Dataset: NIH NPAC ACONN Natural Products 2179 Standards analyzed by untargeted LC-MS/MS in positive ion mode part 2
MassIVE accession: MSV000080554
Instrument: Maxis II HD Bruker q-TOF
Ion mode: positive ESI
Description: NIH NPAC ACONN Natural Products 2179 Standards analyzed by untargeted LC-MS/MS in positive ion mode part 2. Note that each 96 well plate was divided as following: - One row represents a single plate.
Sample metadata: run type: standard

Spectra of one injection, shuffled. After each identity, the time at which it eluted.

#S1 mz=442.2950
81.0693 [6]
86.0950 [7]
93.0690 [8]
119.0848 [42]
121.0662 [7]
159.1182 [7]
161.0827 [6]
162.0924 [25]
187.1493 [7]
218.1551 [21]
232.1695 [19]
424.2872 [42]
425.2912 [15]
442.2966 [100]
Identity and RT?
Ion formula C27H40NO4+; adduct and structure open. tR 241 s.

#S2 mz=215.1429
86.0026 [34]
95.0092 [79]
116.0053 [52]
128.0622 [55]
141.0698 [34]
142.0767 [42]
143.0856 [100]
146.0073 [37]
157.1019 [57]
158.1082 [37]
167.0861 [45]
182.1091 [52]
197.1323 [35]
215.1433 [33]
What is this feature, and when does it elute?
Ion formula C15H19O+; adduct and structure open. tR 163 s.

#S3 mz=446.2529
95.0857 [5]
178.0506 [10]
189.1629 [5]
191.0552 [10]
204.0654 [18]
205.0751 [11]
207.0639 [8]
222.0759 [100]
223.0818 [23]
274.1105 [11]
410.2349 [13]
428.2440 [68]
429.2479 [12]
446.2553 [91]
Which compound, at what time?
Ion C25H36NO6+, likely [M+H]+ of C25H35NO6; structure open. tR 176 s.

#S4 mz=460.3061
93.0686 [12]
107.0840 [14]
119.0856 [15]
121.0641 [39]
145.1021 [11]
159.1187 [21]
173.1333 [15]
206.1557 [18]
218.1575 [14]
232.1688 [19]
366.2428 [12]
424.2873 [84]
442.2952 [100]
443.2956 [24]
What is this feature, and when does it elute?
Ion formula C27H42NO5+; adduct and structure open. tR 240 s.

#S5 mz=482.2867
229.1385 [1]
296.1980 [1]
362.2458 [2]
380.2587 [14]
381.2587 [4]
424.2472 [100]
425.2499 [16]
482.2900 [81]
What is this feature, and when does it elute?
Ion C27H41NNaO5+, likely [M+Na]+ of C27H41NO5; structure open. tR 263 s.
